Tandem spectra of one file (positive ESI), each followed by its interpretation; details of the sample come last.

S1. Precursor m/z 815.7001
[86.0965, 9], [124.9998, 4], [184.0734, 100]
[M+H]+ of SM 42:1;O2, C47H95N2O6P. Retention 408 s. CE 30.
Annotated peaks: 184.0734 C5H15NO4P+ | 124.9998 C2H6O4P+ | 86.0965 C5H12N+

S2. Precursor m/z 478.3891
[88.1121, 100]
Composition C29H52NO4+; not identified further. Class: Steroids and steroid derivatives. Retention 409 s. CE 30.
Annotated peaks: 88.1121 C5H14N+

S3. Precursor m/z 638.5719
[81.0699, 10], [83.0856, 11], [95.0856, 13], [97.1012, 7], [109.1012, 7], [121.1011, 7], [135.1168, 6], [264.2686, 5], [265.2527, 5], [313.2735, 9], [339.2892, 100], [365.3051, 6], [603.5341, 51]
diacylglycerol; DG 18:1_18:1; C39H72O5; [M+NH4]+. Chain lengths come from the fragments; sn-positions and double-bond positions are open. Retention 411 s. CE 30.
Annotated peaks: 603.5341 C39H71O4+ (loss of H2O + NH3) | 365.3051 C23H41O3+ | 339.2892 C21H39O3+ | 313.2735 C19H37O3+ | 265.2527 C18H33O+ | 264.2686 C18H34N+ | 135.1168 C10H15+ | 121.1011 C9H13+ | 109.1012 C8H13+ | 97.1012 C7H13+ | 95.0856 C7H11+ | 83.0856 C6H11+ | 81.0699 C6H9+

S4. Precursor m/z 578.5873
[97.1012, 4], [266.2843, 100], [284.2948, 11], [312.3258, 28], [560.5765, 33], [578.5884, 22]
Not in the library, but it fragments like Cer 38:0;O2 offset by -18.0106 = -H2O. That gives C38H76NO2+. Probably water lost: an anhydro form, or an in-source dehydration ion of the same compound; the site is not known. The scaffold is a hypothesis. Retention 414 s. CE 30.
Annotated peaks: 578.5884 C38H76NO2+ (precursor) | 560.5765 C38H74NO+ (loss of H2O) | 312.3258 C20H42NO+ | 284.2948 C18H38NO+ | 266.2843 C18H36N+ | 97.1012 C7H13+

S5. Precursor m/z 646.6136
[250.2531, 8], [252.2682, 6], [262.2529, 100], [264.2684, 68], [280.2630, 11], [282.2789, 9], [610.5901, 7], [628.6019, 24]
ceramide; Cer 42:3;O2; C42H79NO3; [M+H]+. Retention 417 s. CE 30.
Annotated peaks: 628.6019 C42H78NO2+ (loss of H2O) | 282.2789 C18H36NO+ | 280.2630 C18H34NO+ | 264.2684 C18H34N+ | 262.2529 C18H32N+ | 252.2682 C17H34N+ | 250.2531 C17H32N+

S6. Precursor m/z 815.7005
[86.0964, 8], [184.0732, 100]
[M+H]+ of SM 42:1;O2, C47H95N2O6P. Retention 433 s. CE 30.
Annotated peaks: 184.0732 C5H15NO4P+ | 86.0964 C5H12N+

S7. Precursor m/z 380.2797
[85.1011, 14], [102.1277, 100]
Composition C22H38NO4+; not identified further. Retention 433 s. CE 30.
Annotated peaks: 102.1277 C6H16N+ | 85.1011 C6H13+

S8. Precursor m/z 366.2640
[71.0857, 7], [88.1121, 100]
Best ion formula, uncertain: C21H36NO4+. Retention 436 s. CE 30.
Annotated peaks: 88.1121 C5H14N+ | 71.0857 C5H11+

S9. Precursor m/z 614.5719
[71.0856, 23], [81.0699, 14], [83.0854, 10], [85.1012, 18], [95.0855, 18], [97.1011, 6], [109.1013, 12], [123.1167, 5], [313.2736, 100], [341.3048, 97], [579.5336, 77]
[M+NH4]+ of DG 16:0_18:0, C37H72O5 (rule-based lipid annotation). Branching and the place of the chain on the backbone are not determined. Retention 442 s. CE 30.
Annotated peaks: 579.5336 C37H71O4+ (loss of H2O + NH3) | 341.3048 C21H41O3+ | 313.2736 C19H37O3+ | 123.1167 C9H15+ | 109.1013 C8H13+ | 97.1011 C7H13+ | 95.0855 C7H11+ | 85.1012 C6H13+ | 83.0854 C6H11+ | 81.0699 C6H9+ | 71.0856 C5H11+

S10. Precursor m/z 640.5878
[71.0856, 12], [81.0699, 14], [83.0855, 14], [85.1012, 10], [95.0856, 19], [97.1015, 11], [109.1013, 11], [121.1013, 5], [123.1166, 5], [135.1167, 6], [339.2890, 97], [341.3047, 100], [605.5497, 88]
Fragments are those of a diacylglycerol. Mass fits DG 18:0_18:1, C39H74O5, as [M+NH4]+. Double-bond positions are not determined. Retention 447 s. CE 30.
Annotated peaks: 605.5497 C39H73O4+ (loss of H2O + NH3) | 341.3047 C21H41O3+ | 339.2890 C21H39O3+ | 135.1167 C10H15+ | 123.1166 C9H15+ | 121.1013 C9H13+ | 109.1013 C8H13+ | 97.1015 C7H13+ | 95.0856 C7H11+ | 85.1012 C6H13+ | 83.0855 C6H11+ | 81.0699 C6H9+ | 71.0856 C5H11+

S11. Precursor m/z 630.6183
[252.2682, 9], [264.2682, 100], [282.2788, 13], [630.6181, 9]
Composition C42H80NO2+; not identified further. Class: Sphingolipids. Retention 449 s. CE 30.
Annotated peaks: 630.6181 C42H80NO2+ (precursor) | 282.2788 C18H36NO+ | 264.2682 C18H34N+ | 252.2682 C17H34N+

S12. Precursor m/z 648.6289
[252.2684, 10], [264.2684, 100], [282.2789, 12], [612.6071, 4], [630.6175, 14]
Cer 18:1;O2/24:1, C42H81NO3, [M+H]+; ceramide by its class-specific fragments. Double-bond positions are not determined. Retention 449 s. CE 30.
Annotated peaks: 630.6175 C42H80NO2+ (loss of H2O) | 612.6071 C42H78NO+ (loss of 2 H2O) | 282.2789 C18H36NO+ | 264.2684 C18H34N+ | 252.2684 C17H34N+

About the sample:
Organism: Homo sapiens
Acquired on: Thermo Q Exactive HF hybrid Orbitrap
Treatment: fatty acid supplementation
Material: iPSC-derived cardiomyocytes
Mass range: lowmz
Time: 12 days
Method: reversed phase C18, positive mode
Genotype: wild type
Dataset: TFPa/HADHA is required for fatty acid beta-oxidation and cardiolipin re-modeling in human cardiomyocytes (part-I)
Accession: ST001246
